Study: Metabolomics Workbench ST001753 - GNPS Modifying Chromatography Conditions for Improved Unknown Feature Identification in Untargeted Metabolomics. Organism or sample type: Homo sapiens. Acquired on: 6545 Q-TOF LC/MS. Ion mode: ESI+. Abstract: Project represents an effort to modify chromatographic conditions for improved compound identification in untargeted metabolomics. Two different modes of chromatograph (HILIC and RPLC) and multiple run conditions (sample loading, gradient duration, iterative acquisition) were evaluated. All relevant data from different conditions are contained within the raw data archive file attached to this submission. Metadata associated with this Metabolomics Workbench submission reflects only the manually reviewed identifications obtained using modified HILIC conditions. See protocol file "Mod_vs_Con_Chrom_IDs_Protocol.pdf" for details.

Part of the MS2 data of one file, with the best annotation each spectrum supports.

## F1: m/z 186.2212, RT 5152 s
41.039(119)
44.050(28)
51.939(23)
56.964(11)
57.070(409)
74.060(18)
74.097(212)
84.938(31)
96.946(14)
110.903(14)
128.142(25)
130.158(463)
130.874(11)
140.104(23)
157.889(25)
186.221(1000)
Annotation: The ion is C12H28N+. Class: Organonitrogen compounds.
Fragment ions: 41.039 C3H5+; 57.070 C4H9+; 74.097 C4H12N+; 128.142 C8H18N+ loss of C4H10; 130.158 C8H20N+ loss of C4H8; 186.221 C12H28N+ (precursor)

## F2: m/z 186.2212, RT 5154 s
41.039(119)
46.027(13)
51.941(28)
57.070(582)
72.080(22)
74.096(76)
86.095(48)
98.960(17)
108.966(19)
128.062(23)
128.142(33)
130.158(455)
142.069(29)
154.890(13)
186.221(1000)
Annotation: The ion is C12H28N+.
Fragment ions: 41.039 C3H5+; 57.070 C4H9+; 74.096 C4H12N+; 86.095 C5H12N+; 128.142 C8H18N+ loss of C4H10; 130.158 C8H20N+ loss of C4H8; 186.221 C12H28N+ (precursor)

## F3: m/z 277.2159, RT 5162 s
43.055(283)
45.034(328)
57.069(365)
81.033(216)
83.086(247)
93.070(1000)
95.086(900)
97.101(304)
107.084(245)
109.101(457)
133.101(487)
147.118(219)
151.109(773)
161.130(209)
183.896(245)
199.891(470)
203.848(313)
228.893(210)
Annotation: The ion is C18H29O2+.
Fragment ions: 43.055 C3H7+; 45.034 C2H5O+; 57.069 C4H9+; 81.033 C5H5O+; 93.070 C7H9+; 95.086 C7H11+; 97.101 C7H13+; 109.101 C8H13+; 133.101 C10H13+

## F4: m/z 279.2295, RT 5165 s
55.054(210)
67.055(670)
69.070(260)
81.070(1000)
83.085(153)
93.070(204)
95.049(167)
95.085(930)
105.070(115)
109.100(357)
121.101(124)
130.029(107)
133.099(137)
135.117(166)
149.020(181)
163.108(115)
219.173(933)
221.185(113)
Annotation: The ion is C18H31O2+.
Fragment ions: 55.054 C4H7+; 67.055 C5H7+; 69.070 C5H9+; 81.070 C6H9+; 83.085 C6H11+; 93.070 C7H9+; 95.049 C6H7O+; 95.085 C7H11+; 105.070 C8H9+; 109.100 C8H13+; 121.101 C9H13+; 135.117 C10H15+; 219.173 C15H23O+ loss of C3H8O

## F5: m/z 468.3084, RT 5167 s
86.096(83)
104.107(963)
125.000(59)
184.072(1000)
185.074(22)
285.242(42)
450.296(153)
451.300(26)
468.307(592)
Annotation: LPC 14:0, C22H46NO7P, [M+H]+; lysophosphatidylcholine by its class-specific fragments.
Fragment ions: 86.096 C5H12N+; 104.107 C5H14NO+; 125.000 C2H6O4P+; 184.072 C5H15NO4P+; 285.242 C17H33O3+; 450.296 C22H45NO6P+ loss of H2O; 468.307 C22H47NO7P+ (precursor)

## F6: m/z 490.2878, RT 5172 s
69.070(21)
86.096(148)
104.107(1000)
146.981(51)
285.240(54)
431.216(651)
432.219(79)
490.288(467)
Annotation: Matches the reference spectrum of LPC 14:0: C22H46NO7P, ion [M+Na]+.
Fragment ions: 86.096 C5H12N+; 104.107 C5H14NO+; 146.981 C2H5NaO4P+; 285.240 C17H33O3+; 431.216 C19H37NaO7P+ loss of C3H9N; 490.288 C22H46NNaO7P+ (precursor)

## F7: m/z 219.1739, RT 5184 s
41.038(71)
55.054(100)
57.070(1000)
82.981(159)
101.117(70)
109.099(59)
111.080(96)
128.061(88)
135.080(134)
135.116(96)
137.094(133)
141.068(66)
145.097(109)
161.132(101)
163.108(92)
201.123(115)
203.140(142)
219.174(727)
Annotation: The ion is C15H23O+.
Fragment ions: 41.038 C3H5+; 55.054 C4H7+; 57.070 C4H9+; 111.080 C7H11O+; 135.080 C9H11O+ loss of C6H12; 135.116 C10H15+ loss of C5H8O; 161.132 C12H17+ loss of C3H6O; 219.174 C15H23O+ (precursor)

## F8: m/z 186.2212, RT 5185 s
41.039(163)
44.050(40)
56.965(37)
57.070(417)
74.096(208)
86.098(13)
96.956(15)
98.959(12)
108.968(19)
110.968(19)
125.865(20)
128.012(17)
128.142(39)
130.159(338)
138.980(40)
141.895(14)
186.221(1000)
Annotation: The ion is C12H28N+.
Fragment ions: 41.039 C3H5+; 44.050 C2H6N+; 57.070 C4H9+; 74.096 C4H12N+; 130.159 C8H20N+ loss of C4H8; 186.221 C12H28N+ (precursor)
